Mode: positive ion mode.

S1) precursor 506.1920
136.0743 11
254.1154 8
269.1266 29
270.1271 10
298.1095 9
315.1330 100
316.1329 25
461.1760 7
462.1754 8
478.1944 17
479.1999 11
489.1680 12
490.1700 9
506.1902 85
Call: Ion C27H28N3O7+, likely [M+H]+ of C27H27N3O7; structure open. Class: Carboxylic acids and derivatives. Elutes at 159 s.
Chance of each structure for C27H27N3O7 [M+H]+: NC1Cc2ccc(O)c(c2)Oc2ccc(cc2)CC(C(=O)O)NC(=O)C(Cc2ccc(O)cc2)NC1=O (in silico) 0.14 | NC1Cc2ccc(cc2)Oc2cc(ccc2O)CC(C(=O)O)N=C(O)C(Cc2ccc(O)cc2)N=C1O (in silico) 0.03 | something else 0.83
Peak assignments: m/z 254.1154 C16H16NO2+ | m/z 269.1266 C16H17N2O2+ | m/z 315.1330 C17H19N2O4+ | m/z 316.1329 C21H18NO2+ | m/z 478.1944 C26H28N3O6+ | m/z 506.1902 C27H28N3O7+ (precursor)

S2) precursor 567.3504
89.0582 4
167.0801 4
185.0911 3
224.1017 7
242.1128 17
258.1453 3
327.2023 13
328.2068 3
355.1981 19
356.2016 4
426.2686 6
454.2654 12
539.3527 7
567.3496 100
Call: Ion C27H47N6O7+, likely [M+H]+ of C27H46N6O7; structure open. Class: Carboxylic acids and derivatives. Elutes at 227 s.
Chance of each structure for C27H46N6O7 [M+H]+: Cyclo(glycylleucylvalylleucylprolylseryl), CC(C)CC1N=C(O)C(C(C)C)N=C(O)C(CC(C)C)N=C(O)CN=C(O)C(CO)N=C(O)C2CCCN2C1=O 0.09 | CCC(C)C1NC(=O)CNC(=O)C(CO)NC(=O)C2CCCN2C(=O)C(C(C)CC)NC(=O)C(C(C)C)NC1=O (in silico) 0.06 | something else 0.85
Peak assignments: m/z 185.0911 C8H13N2O3+ | m/z 224.1017 C10H14N3O3+ | m/z 242.1128 C10H16N3O4+ | m/z 258.1453 C11H20N3O4+ | m/z 327.2023 C15H27N4O4+ | m/z 355.1981 C16H27N4O5+ | m/z 426.2686 C20H36N5O5+ | m/z 454.2654 C21H36N5O6+ | m/z 539.3527 C26H47N6O6+ | m/z 567.3496 C27H47N6O7+ (precursor)

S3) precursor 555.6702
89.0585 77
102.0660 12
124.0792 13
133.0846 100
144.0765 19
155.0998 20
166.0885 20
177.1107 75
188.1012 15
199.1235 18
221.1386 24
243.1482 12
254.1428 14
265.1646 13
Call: No confident match or formula. Elutes at 235 s.

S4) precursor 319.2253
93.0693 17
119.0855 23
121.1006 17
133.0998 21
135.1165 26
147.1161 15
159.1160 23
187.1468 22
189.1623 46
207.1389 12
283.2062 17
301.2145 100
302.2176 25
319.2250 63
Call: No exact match. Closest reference: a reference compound, CC(CCC(=O)O)C1CCC2C3C(O)C(C)C4CC(O)CCC4(C)C3CC(O)C12C ([M+H-2H2O]+ 387.2894), shifted by -68.0626 (-C5H8). That gives C20H31O3+. The link is tentative. Elutes at 240 s.
Peak assignments: m/z 93.0693 C7H9+ | m/z 119.0855 C9H11+ | m/z 121.1006 C9H13+ | m/z 135.1165 C10H15+ | m/z 147.1161 C11H15+ | m/z 159.1160 C12H15+ | m/z 187.1468 C14H19+ | m/z 189.1623 C14H21+ | m/z 283.2062 C20H27O+ | m/z 301.2145 C20H29O2+ | m/z 319.2250 C20H31O3+ (precursor)

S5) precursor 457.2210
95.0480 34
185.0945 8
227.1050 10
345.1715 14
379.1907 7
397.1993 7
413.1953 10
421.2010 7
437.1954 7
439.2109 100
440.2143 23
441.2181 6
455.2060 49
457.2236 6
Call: Ion C26H33O7+, likely [M+H]+ of C26H32O7; structure open. Elutes at 255 s.
Peak assignments: m/z 95.0480 C6H7O+ | m/z 227.1050 C15H15O2+ | m/z 379.1907 C24H27O4+ | m/z 397.1993 C24H29O5+ | m/z 413.1953 C24H29O6+ | m/z 421.2010 C26H29O5+ | m/z 439.2109 C26H31O6+ | m/z 457.2236 C26H33O7+ (precursor)

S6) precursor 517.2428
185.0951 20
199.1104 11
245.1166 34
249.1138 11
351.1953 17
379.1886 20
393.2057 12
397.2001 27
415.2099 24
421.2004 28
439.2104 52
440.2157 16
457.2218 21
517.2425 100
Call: Ion C28H37O9+, likely [M+H]+ of C28H36O9; structure open. Elutes at 261 s.
Peak assignments: m/z 185.0951 C13H13O+ | m/z 199.1104 C14H15O+ | m/z 245.1166 C15H17O3+ | m/z 351.1953 C23H27O3+ | m/z 379.1886 C24H27O4+ | m/z 393.2057 C25H29O4+ | m/z 397.2001 C24H29O5+ | m/z 415.2099 C24H31O6+ | m/z 421.2004 C26H29O5+ | m/z 439.2104 C26H31O6+ | m/z 457.2218 C26H33O7+ | m/z 517.2425 C28H37O9+ (precursor)

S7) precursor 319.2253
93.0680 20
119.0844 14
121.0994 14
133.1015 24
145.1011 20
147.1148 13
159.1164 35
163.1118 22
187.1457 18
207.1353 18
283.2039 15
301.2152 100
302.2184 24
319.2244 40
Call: Composition C20H31O3+; not identified further. Elutes at 277 s.
Peak assignments: m/z 119.0844 C9H11+ | m/z 133.1015 C10H13+ | m/z 145.1011 C11H13+ | m/z 159.1164 C12H15+ | m/z 163.1118 C11H15O+ | m/z 283.2039 C20H27O+ | m/z 301.2152 C20H29O2+ | m/z 319.2244 C20H31O3+ (precursor)

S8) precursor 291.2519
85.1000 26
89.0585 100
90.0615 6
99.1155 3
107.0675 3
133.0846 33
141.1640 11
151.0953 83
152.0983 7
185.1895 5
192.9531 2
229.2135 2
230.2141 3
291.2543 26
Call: Ion C16H35O4+, likely [M+H]+ of C16H34O4; structure open. Class: Organooxygen compounds. Elutes at 354 s.
Chance of each structure for C16H34O4 [M+H]+: 2-[2-(2-decoxyethoxy)ethoxy]ethanol, CCCCCCCCCCOCCOCCOCCO 0.30 | 2-[2-[2-(8-methylnonoxy)ethoxy]ethoxy]ethanol, CC(C)CCCCCCCOCCOCCOCCO 0.16 | 2-[2-[2-(7-methylnonoxy)ethoxy]ethoxy]ethanol, CCC(C)CCCCCCOCCOCCOCCO 0.06 | 2-[2-[2-(3-methylnonoxy)ethoxy]ethoxy]ethanol, CCCCCCC(C)CCOCCOCCOCCO 0.06 | something else 0.42
Peak assignments: m/z 85.1000 C6H13+ | m/z 141.1640 C10H21+ | m/z 151.0953 C6H15O4+ | m/z 185.1895 C12H25O+ | m/z 291.2543 C16H35O4+ (precursor)

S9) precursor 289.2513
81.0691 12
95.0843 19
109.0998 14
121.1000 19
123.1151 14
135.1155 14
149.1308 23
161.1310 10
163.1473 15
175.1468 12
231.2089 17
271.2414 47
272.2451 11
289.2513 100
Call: Composition C20H33O+; not identified further. Elutes at 361 s.
Peak assignments: m/z 81.0691 C6H9+ | m/z 95.0843 C7H11+ | m/z 121.1000 C9H13+ | m/z 135.1155 C10H15+ | m/z 163.1473 C12H19+ | m/z 175.1468 C13H19+ | m/z 231.2089 C17H27+ | m/z 271.2414 C20H31+ | m/z 289.2513 C20H33O+ (precursor)

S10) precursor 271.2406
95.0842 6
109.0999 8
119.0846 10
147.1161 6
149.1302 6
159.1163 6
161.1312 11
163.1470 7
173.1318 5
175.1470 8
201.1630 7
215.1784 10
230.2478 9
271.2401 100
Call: Composition C20H31+; not identified further. Elutes at 362 s.
Peak assignments: m/z 109.0999 C8H13+ | m/z 119.0846 C9H11+ | m/z 147.1161 C11H15+ | m/z 159.1163 C12H15+ | m/z 161.1312 C12H17+ | m/z 163.1470 C12H19+ | m/z 173.1318 C13H17+ | m/z 175.1470 C13H19+ | m/z 201.1630 C15H21+ | m/z 215.1784 C16H23+ | m/z 271.2401 C20H31+ (precursor)

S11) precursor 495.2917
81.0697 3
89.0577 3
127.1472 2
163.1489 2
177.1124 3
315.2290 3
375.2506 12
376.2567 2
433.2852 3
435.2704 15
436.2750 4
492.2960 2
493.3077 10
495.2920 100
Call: Ion C25H44NaO8+, likely [M+Na]+ of C25H44O8; structure open. Class: Carboxylic acids and derivatives. Elutes at 402 s.
Peak assignments: m/z 81.0697 C6H9+ | m/z 127.1472 C9H19+ | m/z 177.1124 C8H17O4+ | m/z 315.2290 C19H32NaO2+ | m/z 435.2704 C23H40NaO6+ | m/z 495.2920 C25H44NaO8+ (precursor)

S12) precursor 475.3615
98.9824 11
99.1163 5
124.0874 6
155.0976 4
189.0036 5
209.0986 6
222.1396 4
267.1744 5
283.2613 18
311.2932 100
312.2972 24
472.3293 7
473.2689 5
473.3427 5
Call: Composition C26H51O7+; not identified further. Elutes at 483 s.
Peak assignments: m/z 99.1163 C7H15+ | m/z 283.2613 C18H35O2+ | m/z 311.2932 C20H39O2+

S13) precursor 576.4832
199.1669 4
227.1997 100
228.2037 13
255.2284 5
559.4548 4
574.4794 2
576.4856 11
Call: Composition C32H66NO7+; not identified further. Another ion of the same compound would help confirm this. Elutes at 552 s.
Peak assignments: m/z 227.1997 C14H27O2+ | m/z 576.4856 C32H66NO7+ (precursor)

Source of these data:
Organism or sample type: Homo sapiens
Acquired on: maXis
Study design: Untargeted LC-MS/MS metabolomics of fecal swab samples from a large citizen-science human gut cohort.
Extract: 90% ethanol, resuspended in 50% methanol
Clinical group: healthy
Material: feces
Data set: AmericanGut3K dataset
Accession: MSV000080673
